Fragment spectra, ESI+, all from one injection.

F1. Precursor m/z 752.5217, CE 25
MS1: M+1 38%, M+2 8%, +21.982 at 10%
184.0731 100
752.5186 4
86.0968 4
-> Lipid PC 34:5 (C42H74NO8P, [M+H]+); chains and positions are not fixed. tR 6.6 min.
Annotated peaks: 184.0731 C5H15NO4P+; 752.5186 C42H75NO8P+ (precursor)

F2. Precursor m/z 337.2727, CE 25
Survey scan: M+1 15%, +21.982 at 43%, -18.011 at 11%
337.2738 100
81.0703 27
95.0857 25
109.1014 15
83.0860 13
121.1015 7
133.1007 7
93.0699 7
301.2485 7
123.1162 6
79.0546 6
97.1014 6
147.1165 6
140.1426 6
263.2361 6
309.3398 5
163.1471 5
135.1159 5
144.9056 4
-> The ion is C21H37O3+. Possibly formed in the source. tR 5.5 min.
Annotated peaks: 79.0546 C6H7+; 81.0703 C6H9+; 83.0860 C6H11+; 93.0699 C7H9+; 95.0857 C7H11+; 97.1014 C7H13+; 109.1014 C8H13+; 121.1015 C9H13+; 123.1162 C9H15+; 133.1007 C10H13+; 147.1165 C11H15+; 337.2738 C21H37O3+ (precursor)

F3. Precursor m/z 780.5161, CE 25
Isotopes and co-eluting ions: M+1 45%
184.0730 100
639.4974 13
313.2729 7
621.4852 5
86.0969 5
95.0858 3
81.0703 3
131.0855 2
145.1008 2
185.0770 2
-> The ion is C43H75NO9P+. Likely class: Glycerophospholipids. tR 6.4 min.
Annotated peaks: 86.0969 C5H12N+; 184.0730 C5H15NO4P+; 621.4852 C34H70O7P+

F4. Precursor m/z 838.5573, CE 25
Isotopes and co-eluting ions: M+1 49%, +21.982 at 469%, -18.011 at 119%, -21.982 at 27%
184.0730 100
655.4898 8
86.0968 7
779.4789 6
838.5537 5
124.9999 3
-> The ion is C46H81NO10P+. Likely class: Glycerophospholipids. tR 5.9 min.
Annotated peaks: 86.0968 C5H12N+; 184.0730 C5H15NO4P+; 838.5537 C46H81NO10P+ (precursor)

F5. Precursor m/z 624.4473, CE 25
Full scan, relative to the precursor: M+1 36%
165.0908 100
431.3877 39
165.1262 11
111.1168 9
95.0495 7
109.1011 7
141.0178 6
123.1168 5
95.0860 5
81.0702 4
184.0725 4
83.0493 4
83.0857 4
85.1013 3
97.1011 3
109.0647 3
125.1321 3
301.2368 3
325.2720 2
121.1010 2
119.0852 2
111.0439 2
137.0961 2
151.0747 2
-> C35H62NO8+; most likely C35H58O8 as [M+NH4]+. No structure assigned. Likely class: Prenol lipids. tR 5.8 min.
Possible structures for C35H58O8 [M+NH4]+ (probability): Cc1c(C)c2c(c(C)c1OC1OC(C(=O)O)C(O)C(O)C1O)CCC(C)(CCCC(C)CCCC(C)CCCC(C)C)O2 (in silico): 0.21; other: 0.79
Annotated peaks: 81.0702 C6H9+; 95.0495 C6H7O+; 95.0860 C7H11+; 109.1011 C8H13+; 111.1168 C8H15+; 123.1168 C9H15+; 141.0178 C6H5O4+; 165.0908 C10H13O2+; 431.3877 C29H51O2+

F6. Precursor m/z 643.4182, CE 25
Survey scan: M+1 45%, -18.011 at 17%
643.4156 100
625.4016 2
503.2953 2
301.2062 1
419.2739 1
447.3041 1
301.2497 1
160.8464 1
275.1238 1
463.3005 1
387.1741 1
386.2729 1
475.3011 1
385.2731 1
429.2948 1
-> No annotation. tR 6.0 min.

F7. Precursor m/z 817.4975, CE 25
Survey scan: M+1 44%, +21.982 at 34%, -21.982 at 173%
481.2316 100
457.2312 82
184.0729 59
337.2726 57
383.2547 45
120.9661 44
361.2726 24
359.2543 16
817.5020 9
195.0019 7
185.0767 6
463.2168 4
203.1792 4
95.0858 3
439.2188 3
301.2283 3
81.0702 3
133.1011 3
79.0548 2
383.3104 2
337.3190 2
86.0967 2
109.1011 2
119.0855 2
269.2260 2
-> Unassigned. tR 6.3 min.

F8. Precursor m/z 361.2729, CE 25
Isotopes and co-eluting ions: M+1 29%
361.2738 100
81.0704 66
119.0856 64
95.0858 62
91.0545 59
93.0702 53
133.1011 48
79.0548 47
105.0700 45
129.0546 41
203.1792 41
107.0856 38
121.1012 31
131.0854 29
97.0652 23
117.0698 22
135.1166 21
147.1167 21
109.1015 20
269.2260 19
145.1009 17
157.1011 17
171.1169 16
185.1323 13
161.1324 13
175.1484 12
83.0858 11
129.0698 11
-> The ion is C23H37O3+. tR 5.9 min.
Annotated peaks: 79.0548 C6H7+; 81.0704 C6H9+; 83.0858 C6H11+; 91.0545 C7H7+; 93.0702 C7H9+; 95.0858 C7H11+; 97.0652 C6H9O+; 105.0700 C8H9+; 107.0856 C8H11+; 109.1015 C8H13+; 117.0698 C9H9+; 119.0856 C9H11+; 121.1012 C9H13+; 129.0546 C6H9O3+; 129.0698 C10H9+; 131.0854 C10H11+; 133.1011 C10H13+; 135.1166 C10H15+; 145.1009 C11H13+; 147.1167 C11H15+; 157.1011 C12H13+; 161.1324 C12H17+; 171.1169 C13H15+; 175.1484 C13H19+; 185.1323 C14H17+; 203.1792 C15H23+; 269.2260 C20H29+ (C3H8O3 lost); 361.2738 C23H37O3+ (precursor)

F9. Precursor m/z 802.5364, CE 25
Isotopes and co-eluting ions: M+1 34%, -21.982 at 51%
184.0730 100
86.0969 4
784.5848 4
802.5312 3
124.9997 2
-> Lipid: PC 38:8 (C46H76NO8P, [M+H]+). tR 6.8 min.
Annotated peaks: 86.0969 C5H12N+; 184.0730 C5H15NO4P+; 802.5312 C46H77NO8P+ (precursor)

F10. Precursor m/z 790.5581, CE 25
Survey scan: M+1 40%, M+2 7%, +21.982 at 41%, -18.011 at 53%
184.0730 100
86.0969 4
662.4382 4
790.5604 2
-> C42H81NO10P+; most likely C42H80NO10P as [M+H]+. No structure assigned. Likely class: Glycerophospholipids. tR 5.8 min.
Annotated peaks: 184.0730 C5H15NO4P+; 790.5604 C42H81NO10P+ (precursor)

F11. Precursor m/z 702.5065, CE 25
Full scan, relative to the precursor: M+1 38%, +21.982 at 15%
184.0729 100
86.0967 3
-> C38H73NO8P+; most likely C38H72NO8P as [M+H]+. No structure assigned. Likely class: Glycerophospholipids. tR 6.4 min.
Annotated peaks: 184.0729 C5H15NO4P+

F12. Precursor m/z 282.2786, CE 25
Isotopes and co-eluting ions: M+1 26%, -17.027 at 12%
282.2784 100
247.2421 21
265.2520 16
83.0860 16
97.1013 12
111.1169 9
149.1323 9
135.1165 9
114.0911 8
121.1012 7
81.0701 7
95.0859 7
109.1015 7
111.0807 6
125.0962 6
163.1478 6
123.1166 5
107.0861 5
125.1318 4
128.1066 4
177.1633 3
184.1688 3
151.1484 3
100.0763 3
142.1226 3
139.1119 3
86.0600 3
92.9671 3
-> C18H35NO, seen as [M+H]+: FA 18:1 amide. The chain is known only by its carbons and double bonds. Compound class: fatty acid amide. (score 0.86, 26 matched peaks). tR 5.7 min.
Annotated peaks: 81.0701 C6H9+; 83.0860 C6H11+; 86.0600 C4H8NO+; 95.0859 C7H11+; 97.1013 C7H13+; 100.0763 C5H10NO+; 107.0861 C8H11+; 109.1015 C8H13+; 111.0807 C7H11O+; 111.1169 C8H15+; 114.0911 C6H12NO+; 121.1012 C9H13+; 123.1166 C9H15+; 125.0962 C8H13O+; 125.1318 C9H17+; 128.1066 C7H14NO+; 135.1165 C10H15+; 139.1119 C9H15O+; 142.1226 C8H16NO+; 149.1323 C11H17+; 151.1484 C11H19+; 247.2421 C18H31+ (H2O + NH3 lost); 265.2520 C18H33O+ (NH3 lost); 282.2784 C18H36NO+ (precursor)

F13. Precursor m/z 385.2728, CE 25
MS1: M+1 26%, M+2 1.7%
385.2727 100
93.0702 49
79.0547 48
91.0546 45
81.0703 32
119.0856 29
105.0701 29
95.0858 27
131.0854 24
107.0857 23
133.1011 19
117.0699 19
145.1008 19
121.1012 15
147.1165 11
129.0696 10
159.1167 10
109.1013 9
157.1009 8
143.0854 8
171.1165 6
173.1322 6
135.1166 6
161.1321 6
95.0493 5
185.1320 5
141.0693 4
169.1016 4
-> The ion is C25H37O3+. tR 5.9 min.
Annotated peaks: 79.0547 C6H7+; 81.0703 C6H9+; 91.0546 C7H7+; 93.0702 C7H9+; 95.0493 C6H7O+; 95.0858 C7H11+; 105.0701 C8H9+; 107.0857 C8H11+; 109.1013 C8H13+; 117.0699 C9H9+; 119.0856 C9H11+; 121.1012 C9H13+; 129.0696 C10H9+; 131.0854 C10H11+; 133.1011 C10H13+; 135.1166 C10H15+; 141.0693 C11H9+; 143.0854 C11H11+; 145.1008 C11H13+; 147.1165 C11H15+; 157.1009 C12H13+; 159.1167 C12H15+; 161.1321 C12H17+; 169.1016 C13H13+; 171.1165 C13H15+; 173.1322 C13H17+; 185.1320 C14H17+; 385.2727 C25H37O3+ (precursor)

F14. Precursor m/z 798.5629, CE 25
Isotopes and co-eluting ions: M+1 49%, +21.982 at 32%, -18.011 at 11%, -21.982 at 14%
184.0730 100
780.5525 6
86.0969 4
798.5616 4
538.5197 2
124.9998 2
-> Lipid PC 36:4;O (C44H80NO9P, [M+H]+); chains and positions are not fixed. tR 6.4 min.
Annotated peaks: 86.0969 C5H12N+; 184.0730 C5H15NO4P+; 780.5525 C44H79NO8P+ (H2O lost); 798.5616 C44H81NO9P+ (precursor)

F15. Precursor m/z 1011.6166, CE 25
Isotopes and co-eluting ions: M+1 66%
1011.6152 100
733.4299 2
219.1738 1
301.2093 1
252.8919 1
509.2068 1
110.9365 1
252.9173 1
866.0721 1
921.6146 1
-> Not annotated. tR 5.6 min.

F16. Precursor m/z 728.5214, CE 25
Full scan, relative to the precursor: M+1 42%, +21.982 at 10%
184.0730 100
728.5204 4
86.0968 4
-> Lipid PC 32:3 (C40H74NO8P, [M+H]+); chains and positions are not fixed. tR 6.8 min.
Annotated peaks: 184.0730 C5H15NO4P+; 728.5204 C40H75NO8P+ (precursor)

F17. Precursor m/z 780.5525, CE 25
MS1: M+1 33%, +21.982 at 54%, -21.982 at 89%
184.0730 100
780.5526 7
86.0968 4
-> C44H79NO8P+; most likely C44H78NO8P as [M+H]+. No structure assigned. Likely class: Glycerophospholipids. tR 6.3 min.
Annotated peaks: 86.0968 C5H12N+; 184.0730 C5H15NO4P+; 780.5526 C44H79NO8P+ (precursor)

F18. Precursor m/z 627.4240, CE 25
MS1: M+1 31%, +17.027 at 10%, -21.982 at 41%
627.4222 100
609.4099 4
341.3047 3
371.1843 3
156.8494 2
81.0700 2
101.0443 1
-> No annotation. tR 5.3 min.

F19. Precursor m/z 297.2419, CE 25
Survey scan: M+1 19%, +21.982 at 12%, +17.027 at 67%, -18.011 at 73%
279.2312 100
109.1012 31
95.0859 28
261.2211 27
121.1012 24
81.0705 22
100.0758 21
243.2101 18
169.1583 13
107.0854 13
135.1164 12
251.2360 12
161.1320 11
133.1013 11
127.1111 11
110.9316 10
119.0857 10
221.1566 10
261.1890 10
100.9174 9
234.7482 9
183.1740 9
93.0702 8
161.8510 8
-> The ion is C18H33O3+. tR 5.7 min.
Annotated peaks: 81.0705 C6H9+; 93.0702 C7H9+; 95.0859 C7H11+; 107.0854 C8H11+; 109.1012 C8H13+; 119.0857 C9H11+; 121.1012 C9H13+; 127.1111 C8H15O+; 133.1013 C10H13+; 135.1164 C10H15+; 161.1320 C12H17+; 169.1583 C11H21O+; 183.1740 C12H23O+; 243.2101 C18H27+ (3 H2O lost); 261.2211 C18H29O+ (2 H2O lost); 279.2312 C18H31O2+ (H2O lost)

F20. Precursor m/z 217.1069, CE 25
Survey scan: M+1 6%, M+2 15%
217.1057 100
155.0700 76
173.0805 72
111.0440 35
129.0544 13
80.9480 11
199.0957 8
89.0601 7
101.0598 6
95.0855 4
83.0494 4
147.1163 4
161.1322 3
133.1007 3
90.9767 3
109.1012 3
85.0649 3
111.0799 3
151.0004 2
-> No confident match or formula. tR 5.4 min.

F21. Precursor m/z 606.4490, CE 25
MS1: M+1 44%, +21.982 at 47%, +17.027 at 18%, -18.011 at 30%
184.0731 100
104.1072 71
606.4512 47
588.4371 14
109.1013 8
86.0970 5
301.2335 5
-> LPC 24:1, C32H64NO7P, [M+H]+; lysophosphatidylcholine by its class-specific fragments. tR 5.5 min.
Annotated peaks: 86.0970 C5H12N+; 104.1072 C5H14NO+; 109.1013 C8H13+; 184.0731 C5H15NO4P+; 606.4512 C32H65NO7P+ (precursor)

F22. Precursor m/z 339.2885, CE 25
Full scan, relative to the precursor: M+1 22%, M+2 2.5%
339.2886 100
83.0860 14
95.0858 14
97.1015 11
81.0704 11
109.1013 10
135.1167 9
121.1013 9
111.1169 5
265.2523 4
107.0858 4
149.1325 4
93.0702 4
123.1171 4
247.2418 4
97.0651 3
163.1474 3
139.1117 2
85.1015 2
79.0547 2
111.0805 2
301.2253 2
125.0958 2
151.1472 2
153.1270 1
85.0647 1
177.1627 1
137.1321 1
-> The ion is C21H39O3+. Likely class: Glycerolipids. tR 6.8 min.
Annotated peaks: 79.0547 C6H7+; 81.0704 C6H9+; 83.0860 C6H11+; 85.0647 C5H9O+; 85.1015 C6H13+; 93.0702 C7H9+; 95.0858 C7H11+; 97.0651 C6H9O+; 97.1015 C7H13+; 107.0858 C8H11+; 109.1013 C8H13+; 111.0805 C7H11O+; 111.1169 C8H15+; 121.1013 C9H13+; 123.1171 C9H15+; 125.0958 C8H13O+; 135.1167 C10H15+; 137.1321 C10H17+; 139.1117 C9H15O+; 149.1325 C11H17+; 153.1270 C10H17O+; 247.2418 C18H31+ (C3H8O3 lost); 265.2523 C18H33O+ (C3H6O2 lost); 339.2886 C21H39O3+ (precursor)

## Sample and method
Organism: Mus musculus
Instrument: Thermo Q Exactive Plus Orbitrap
Treatment: 24 h fasting then N-acetylcysteine
Time: 3 h NAC
Genotype: wild type
Material: liver
Method: positive mode, reversed phase C18
Sample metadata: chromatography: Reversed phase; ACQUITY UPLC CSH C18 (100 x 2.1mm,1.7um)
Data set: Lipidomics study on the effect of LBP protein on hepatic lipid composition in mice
